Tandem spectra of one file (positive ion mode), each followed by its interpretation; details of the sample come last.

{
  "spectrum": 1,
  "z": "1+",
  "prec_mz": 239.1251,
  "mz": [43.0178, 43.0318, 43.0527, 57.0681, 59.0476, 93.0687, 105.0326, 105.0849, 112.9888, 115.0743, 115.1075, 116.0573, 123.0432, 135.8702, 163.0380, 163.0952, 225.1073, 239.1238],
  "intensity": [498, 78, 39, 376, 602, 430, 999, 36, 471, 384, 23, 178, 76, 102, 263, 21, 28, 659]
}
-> No confident match or formula. Eluted at 1.8 min.

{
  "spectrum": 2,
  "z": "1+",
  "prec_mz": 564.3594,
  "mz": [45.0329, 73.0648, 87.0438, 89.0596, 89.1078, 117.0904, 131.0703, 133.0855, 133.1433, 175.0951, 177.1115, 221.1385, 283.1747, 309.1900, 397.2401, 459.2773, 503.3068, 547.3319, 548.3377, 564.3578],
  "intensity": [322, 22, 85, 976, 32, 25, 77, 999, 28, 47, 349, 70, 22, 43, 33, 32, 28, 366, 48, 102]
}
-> Assigned ions: 133.0855 C6H13O3+, 89.0596 C4H9O2+. Tentative: dodecaethylene glycol (C24H50O13, [M+NH4]+), OCCOCCOCCOCCOCCOCCOCCOCCOCCOCCOCCOCCO, or a close isomer. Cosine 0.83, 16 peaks. Eluted at 1.4 min.

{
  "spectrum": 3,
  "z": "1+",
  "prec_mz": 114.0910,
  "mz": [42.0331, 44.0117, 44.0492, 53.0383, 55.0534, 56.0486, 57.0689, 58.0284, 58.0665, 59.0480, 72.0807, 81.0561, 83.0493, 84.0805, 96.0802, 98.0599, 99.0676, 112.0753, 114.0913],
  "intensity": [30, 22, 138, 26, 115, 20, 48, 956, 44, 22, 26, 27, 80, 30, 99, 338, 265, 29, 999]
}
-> Ion formula C6H12NO+; adduct and structure open. Confidence 1.00. Eluted at 0.8 min.

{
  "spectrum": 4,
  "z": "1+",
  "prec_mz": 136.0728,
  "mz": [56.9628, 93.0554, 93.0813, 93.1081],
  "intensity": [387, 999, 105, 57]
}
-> C6H11NNaO+; most likely C6H11NO as [M+Na]+. No structure assigned. Another ion of the same compound would help confirm this. Confidence 0.92. Eluted at 1.0 min.

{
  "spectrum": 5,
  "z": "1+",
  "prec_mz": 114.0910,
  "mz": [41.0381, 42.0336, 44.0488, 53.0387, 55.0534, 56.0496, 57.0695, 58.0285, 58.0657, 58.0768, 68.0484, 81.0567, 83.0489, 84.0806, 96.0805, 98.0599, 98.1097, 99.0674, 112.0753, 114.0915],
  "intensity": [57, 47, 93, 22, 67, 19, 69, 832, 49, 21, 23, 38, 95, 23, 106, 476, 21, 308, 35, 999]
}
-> Ion formula C6H12NO+; adduct and structure open. Confidence 1.00. Eluted at 0.9 min.

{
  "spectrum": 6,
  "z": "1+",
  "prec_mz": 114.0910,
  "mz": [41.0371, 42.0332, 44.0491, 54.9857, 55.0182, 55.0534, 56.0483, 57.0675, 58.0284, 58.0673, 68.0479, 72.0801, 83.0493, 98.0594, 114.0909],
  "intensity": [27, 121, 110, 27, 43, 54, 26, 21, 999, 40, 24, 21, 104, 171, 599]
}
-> C6H12NO+; most likely C6H11NO as [M+H]+. No structure assigned. Confidence 0.96. Eluted at 1.0 min.
Possible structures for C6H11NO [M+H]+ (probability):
- 1,3-dimethylpyrrolidin-2-one, CC1CCN(C)C1=O: 0.13
- 1,5-dimethylpyrrolidin-2-one, CC1CCC(=O)N1C: 0.05
- none of these: 0.82

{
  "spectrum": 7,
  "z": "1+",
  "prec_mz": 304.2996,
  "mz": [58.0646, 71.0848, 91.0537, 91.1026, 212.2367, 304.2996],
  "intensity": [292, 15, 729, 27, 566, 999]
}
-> [M]+ of C21H38N: Benzododecinium, CCCCCCCCCCCC[N+](C)(C)Cc1ccccc1, or an isomer much like it. Class: Benzene and substituted derivatives. Confidence 0.97. Eluted at 1.8 min.
Possible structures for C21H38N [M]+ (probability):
- Benzododecinium, CCCCCCCCCCCC[N+](C)(C)Cc1ccccc1: 0.97
- none of these: 0.03

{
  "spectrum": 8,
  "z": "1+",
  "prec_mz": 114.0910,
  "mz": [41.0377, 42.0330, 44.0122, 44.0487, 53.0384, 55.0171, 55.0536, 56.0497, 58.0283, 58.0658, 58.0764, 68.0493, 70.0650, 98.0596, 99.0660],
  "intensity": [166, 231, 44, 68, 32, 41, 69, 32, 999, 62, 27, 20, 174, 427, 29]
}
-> C6H12NO+; most likely C6H11NO as [M+H]+. No structure assigned. Confidence 0.98. Eluted at 0.9 min.
Possible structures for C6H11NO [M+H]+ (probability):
- 1,3-dimethylpyrrolidin-2-one, CC1CCN(C)C1=O: 0.13
- 1,5-dimethylpyrrolidin-2-one, CC1CCC(=O)N1C: 0.05
- none of these: 0.82

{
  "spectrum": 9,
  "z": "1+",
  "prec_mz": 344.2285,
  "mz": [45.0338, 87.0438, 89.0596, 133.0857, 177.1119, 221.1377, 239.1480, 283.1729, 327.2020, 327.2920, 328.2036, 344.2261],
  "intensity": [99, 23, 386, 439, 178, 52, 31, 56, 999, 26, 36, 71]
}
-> heptaethylene glycol, OCCOCCOCCOCCOCCOCCOCCO; C14H30O8, [M+NH4]+. No standard was run. Class: Organooxygen compounds. Confidence 0.97. Eluted at 1.1 min.
Possible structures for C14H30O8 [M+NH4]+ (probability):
- heptaethylene glycol, OCCOCCOCCOCCOCCOCCOCCO: 0.97
- none of these: 0.03

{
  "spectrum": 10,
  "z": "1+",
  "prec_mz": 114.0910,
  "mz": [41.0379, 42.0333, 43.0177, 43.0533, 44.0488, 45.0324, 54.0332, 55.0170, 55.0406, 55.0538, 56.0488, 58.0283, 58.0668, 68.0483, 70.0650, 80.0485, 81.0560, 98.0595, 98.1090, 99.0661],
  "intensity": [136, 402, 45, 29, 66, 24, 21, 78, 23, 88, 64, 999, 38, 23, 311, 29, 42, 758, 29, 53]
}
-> C6H12NO+; most likely C6H11NO as [M+H]+. No structure assigned. Confidence 0.98. Eluted at 0.9 min.
Possible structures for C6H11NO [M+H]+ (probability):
- 1,3-dimethylpyrrolidin-2-one, CC1CCN(C)C1=O: 0.13
- 1,5-dimethylpyrrolidin-2-one, CC1CCC(=O)N1C: 0.05
- none of these: 0.82

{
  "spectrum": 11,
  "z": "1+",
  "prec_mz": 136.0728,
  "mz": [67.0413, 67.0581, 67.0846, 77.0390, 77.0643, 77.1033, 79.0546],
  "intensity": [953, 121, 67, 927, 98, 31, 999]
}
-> C6H11NNaO+; most likely C6H11NO as [M+Na]+. No structure assigned. Another ion of the same compound would help confirm this. Confidence 0.91. Eluted at 0.9 min.

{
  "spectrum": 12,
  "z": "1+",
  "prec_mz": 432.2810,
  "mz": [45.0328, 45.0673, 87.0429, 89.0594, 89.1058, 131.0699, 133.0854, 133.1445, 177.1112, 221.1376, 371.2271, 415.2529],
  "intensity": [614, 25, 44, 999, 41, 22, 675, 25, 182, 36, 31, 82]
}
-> Assigned ions: 133.0854 C6H13O3+, 89.0594 C4H9O2+, 45.0328 C2H5O+. [M+NH4]+ of C18H38O10: Nonaethylene glycol, OCCOCCOCCOCCOCCOCCOCCOCCOCCO, or an isomer much like it. Confidence 0.91. Eluted at 1.3 min.
Possible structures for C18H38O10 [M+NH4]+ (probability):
- Nonaethylene glycol, OCCOCCOCCOCCOCCOCCOCCOCCOCCO: 0.43
- none of these: 0.57

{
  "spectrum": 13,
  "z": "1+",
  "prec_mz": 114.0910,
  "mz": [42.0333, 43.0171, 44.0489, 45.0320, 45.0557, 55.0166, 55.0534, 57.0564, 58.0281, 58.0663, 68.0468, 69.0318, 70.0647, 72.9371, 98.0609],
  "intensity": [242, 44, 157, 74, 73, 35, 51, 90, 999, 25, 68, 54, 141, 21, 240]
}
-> C6H12NO+; most likely C6H11NO as [M+H]+. No structure assigned. Confidence 0.97. Eluted at 1.0 min.
Possible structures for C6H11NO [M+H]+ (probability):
- 1,3-dimethylpyrrolidin-2-one, CC1CCN(C)C1=O: 0.13
- 1,5-dimethylpyrrolidin-2-one, CC1CCC(=O)N1C: 0.05
- none of these: 0.82

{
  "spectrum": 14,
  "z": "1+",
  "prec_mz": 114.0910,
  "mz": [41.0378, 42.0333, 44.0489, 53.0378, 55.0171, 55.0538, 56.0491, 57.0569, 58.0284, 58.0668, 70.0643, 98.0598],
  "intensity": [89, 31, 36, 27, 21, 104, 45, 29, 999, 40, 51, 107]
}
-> Fragment formulas: 98.0598 C5H8NO+, 58.0284 C2H4NO+, 55.0538 C4H7+, 41.0378 C3H5+. C6H12NO+; most likely C6H11NO as [M+H]+. No structure assigned. Confidence 0.98. Eluted at 1.0 min.
Possible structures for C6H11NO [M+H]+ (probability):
- 1,3-dimethylpyrrolidin-2-one, CC1CCN(C)C1=O: 0.13
- 1,5-dimethylpyrrolidin-2-one, CC1CCC(=O)N1C: 0.05
- none of these: 0.82

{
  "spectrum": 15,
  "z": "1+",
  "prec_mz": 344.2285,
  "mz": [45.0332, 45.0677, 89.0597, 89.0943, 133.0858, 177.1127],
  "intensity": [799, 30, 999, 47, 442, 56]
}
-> Main product ions: 133.0858 C6H13O3+, 89.0597 C4H9O2+, 45.0332 C2H5O+. heptaethylene glycol, OCCOCCOCCOCCOCCOCCOCCO; C14H30O8, [M+NH4]+. No standard was run. Class: Organooxygen compounds. Confidence 0.96. Eluted at 1.1 min.
Possible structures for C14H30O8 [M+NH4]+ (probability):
- heptaethylene glycol, OCCOCCOCCOCCOCCOCCOCCO: 0.96
- none of these: 0.04

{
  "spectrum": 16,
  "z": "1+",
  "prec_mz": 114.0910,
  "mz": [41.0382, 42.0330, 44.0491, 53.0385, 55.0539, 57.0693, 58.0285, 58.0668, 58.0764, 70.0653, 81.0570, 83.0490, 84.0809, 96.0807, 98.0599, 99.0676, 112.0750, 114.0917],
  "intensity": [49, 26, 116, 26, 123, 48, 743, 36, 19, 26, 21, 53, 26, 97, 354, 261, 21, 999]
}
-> Peaks explained: 98.0599 C5H8NO+, 96.0807 C6H10N+, 83.0490 C5H7O+, 58.0285 C2H4NO+, 55.0539 C4H7+, 44.0491 C2H6N+. Ion formula C6H12NO+; adduct and structure open. Confidence 1.00. Eluted at 0.8 min.

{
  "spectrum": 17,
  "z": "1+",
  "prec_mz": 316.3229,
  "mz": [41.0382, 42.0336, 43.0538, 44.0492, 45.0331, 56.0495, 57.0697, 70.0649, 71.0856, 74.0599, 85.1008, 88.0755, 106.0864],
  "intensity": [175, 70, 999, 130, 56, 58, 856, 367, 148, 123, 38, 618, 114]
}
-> Fragment formulas: 57.0697 C4H9+, 43.0538 C3H7+. C19H42NO2+; most likely C19H41NO2 as [M+H]+. No structure assigned. Confidence 0.94. Eluted at 1.7 min.
Possible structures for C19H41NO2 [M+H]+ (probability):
- 2-[2-hydroxyethyl(pentadecyl)amino]ethanol, CCCCCCCCCCCCCCCN(CCO)CCO: 0.44
- 2-[2-hydroxyethyl(13-methyltetradecyl)amino]ethanol, CC(C)CCCCCCCCCCCCN(CCO)CCO: 0.04
- none of these: 0.52

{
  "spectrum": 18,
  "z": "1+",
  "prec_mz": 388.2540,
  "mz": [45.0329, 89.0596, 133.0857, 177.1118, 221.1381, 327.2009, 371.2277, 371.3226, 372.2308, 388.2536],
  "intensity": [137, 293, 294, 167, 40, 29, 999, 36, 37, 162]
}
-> Fragments: 371.2277 C16H35O9+, 133.0857 C6H13O3+, 89.0596 C4H9O2+. Octaethylene glycol, OCCOCCOCCOCCOCCOCCOCCOCCO; C16H34O9, [M+NH4]+. No standard was run. Confidence 0.91. Eluted at 1.3 min.
Possible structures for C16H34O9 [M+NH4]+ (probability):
- Octaethylene glycol, OCCOCCOCCOCCOCCOCCOCCOCCO: 0.91
- none of these: 0.09

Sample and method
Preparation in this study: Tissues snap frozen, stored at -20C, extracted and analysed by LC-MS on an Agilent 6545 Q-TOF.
Material: thapsigargicin
Run type: standard
Study: Thapsia Chemical Defense
Tags: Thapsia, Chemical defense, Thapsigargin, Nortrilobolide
